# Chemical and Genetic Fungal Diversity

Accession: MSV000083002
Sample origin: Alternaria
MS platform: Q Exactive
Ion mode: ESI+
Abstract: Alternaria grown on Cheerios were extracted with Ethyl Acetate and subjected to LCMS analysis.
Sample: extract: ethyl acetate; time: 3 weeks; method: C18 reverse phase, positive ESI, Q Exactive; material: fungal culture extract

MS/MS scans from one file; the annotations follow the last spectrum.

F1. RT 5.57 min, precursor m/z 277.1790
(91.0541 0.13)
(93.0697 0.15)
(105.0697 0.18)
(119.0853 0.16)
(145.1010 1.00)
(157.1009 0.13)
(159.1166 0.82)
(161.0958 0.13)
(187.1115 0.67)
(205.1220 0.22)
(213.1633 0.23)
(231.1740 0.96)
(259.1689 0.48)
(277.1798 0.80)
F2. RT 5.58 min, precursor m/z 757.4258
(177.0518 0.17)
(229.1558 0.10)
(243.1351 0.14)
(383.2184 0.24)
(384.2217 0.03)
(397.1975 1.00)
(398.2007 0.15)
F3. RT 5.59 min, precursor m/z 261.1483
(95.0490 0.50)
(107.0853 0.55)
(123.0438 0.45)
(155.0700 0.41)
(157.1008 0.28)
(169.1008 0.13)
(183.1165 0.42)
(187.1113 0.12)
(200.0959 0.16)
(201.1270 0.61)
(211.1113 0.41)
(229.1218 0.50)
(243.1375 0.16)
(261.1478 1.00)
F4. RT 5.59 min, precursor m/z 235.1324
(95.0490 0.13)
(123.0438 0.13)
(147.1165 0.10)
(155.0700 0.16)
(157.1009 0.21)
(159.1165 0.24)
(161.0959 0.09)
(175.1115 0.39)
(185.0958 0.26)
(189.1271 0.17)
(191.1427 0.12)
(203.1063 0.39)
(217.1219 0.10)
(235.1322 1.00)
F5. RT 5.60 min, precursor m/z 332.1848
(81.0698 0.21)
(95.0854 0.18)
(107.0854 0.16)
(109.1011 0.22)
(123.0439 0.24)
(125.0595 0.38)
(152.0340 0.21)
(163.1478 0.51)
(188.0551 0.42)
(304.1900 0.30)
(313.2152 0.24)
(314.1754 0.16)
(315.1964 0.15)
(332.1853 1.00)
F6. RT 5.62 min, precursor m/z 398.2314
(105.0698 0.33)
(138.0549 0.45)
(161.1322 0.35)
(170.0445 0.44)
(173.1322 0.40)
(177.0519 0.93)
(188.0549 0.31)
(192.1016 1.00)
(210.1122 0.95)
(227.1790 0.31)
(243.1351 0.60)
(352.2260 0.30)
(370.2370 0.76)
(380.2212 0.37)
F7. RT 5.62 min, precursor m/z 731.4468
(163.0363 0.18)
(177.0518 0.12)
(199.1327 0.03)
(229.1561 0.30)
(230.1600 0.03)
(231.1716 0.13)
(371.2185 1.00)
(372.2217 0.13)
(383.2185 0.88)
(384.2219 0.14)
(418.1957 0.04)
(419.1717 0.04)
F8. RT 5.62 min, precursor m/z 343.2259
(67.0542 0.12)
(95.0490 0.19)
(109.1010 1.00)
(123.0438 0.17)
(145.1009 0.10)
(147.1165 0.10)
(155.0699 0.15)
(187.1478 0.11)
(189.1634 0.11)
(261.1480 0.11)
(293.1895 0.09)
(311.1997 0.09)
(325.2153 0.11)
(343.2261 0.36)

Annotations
F1 (277.1790): Ion formula C17H25O3+; adduct and structure open.
Peaks:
277.1798 C17H25O3+ precursor
259.1689 C17H23O2+ (loss of H2O)
231.1740 C16H23O+ (loss of CH2O2)
213.1633 C16H21+ (loss of CH2O2 + H2O)
205.1220 C13H17O2+ (loss of C4H8O)
187.1115 C13H15O+ (loss of C4H10O2)
161.0958 C11H13O+
159.1166 C12H15+
157.1009 C12H13+
145.1010 C11H13+
119.0853 C9H11+
105.0697 C8H9+
93.0697 C7H9+
91.0541 C7H7+
F2 (757.4258): Unassigned.
F3 (261.1483): Ion formula C16H21O3+; adduct and structure open. Confidence 1.00.
Peaks:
261.1478 C16H21O3+ precursor
243.1375 C16H19O2+ (loss of H2O)
229.1218 C15H17O2+ (loss of CH4O)
211.1113 C15H15O+ (loss of CH6O2)
201.1270 C14H17O+ (loss of C2H4O2)
187.1113 C13H15O+ (loss of C3H6O2)
183.1165 C14H15+ (loss of C2H6O3)
169.1008 C13H13+ (loss of C3H8O3)
157.1008 C12H13+
155.0700 C8H11O3+
123.0438 C7H7O2+
107.0853 C8H11+
95.0490 C6H7O+
F4 (235.1324): Ion formula C14H19O3+; adduct and structure open. Class: Pyrans. Confidence 1.00.
Peaks:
235.1322 C14H19O3+ precursor
217.1219 C14H17O2+ (loss of H2O)
203.1063 C13H15O2+ (loss of CH4O)
191.1427 C13H19O+ (loss of CO2)
189.1271 C13H17O+ (loss of CH2O2)
185.0958 C13H13O+ (loss of CH6O2)
175.1115 C12H15O+ (loss of C2H4O2)
161.0959 C11H13O+ (loss of C3H6O2)
159.1165 C12H15+ (loss of C2H4O3)
157.1009 C12H13+ (loss of C2H6O3)
155.0700 C8H11O3+ (loss of C6H8)
147.1165 C11H15+ (loss of C3H4O3)
123.0438 C7H7O2+
95.0490 C6H7O+
F5 (332.1848): Ion formula C19H26NO4+; adduct and structure open.
Peaks:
332.1853 C19H26NO4+ precursor
314.1754 C19H24NO3+ (loss of H2O)
304.1900 C18H26NO3+ (loss of CO)
163.1478 C12H19+
152.0340 C7H6NO3+
125.0595 C7H9O2+
123.0439 C7H7O2+
109.1011 C8H13+
107.0854 C8H11+
95.0854 C7H11+
81.0698 C6H9+
F6 (398.2314): C24H32NO4+; most likely C24H31NO4 as [M+H]+. No structure assigned.
Peaks:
380.2212 C24H30NO3+ (loss of H2O)
370.2370 C23H32NO3+ (loss of CO)
352.2260 C23H30NO2+ (loss of CH2O2)
227.1790 C17H23+
210.1122 C11H16NO3+
192.1016 C11H14NO2+
173.1322 C13H17+
170.0445 C7H8NO4+
161.1322 C12H17+
138.0549 C7H8NO2+
105.0698 C8H9+
F7 (731.4468): Unassigned.
F8 (343.2259): Ion formula C22H31O3+; adduct and structure open. Class: Prenol lipids. Confidence 1.00.
Peaks:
343.2261 C22H31O3+ precursor
325.2153 C22H29O2+ (loss of H2O)
311.1997 C21H27O2+ (loss of CH4O)
293.1895 C21H25O+ (loss of CH6O2)
261.1480 C16H21O3+ (loss of C6H10)
189.1634 C14H21+
187.1478 C14H19+
155.0699 C8H11O3+
147.1165 C11H15+
145.1009 C11H13+
123.0438 C7H7O2+
109.1010 C8H13+
95.0490 C6H7O+
67.0542 C5H7+
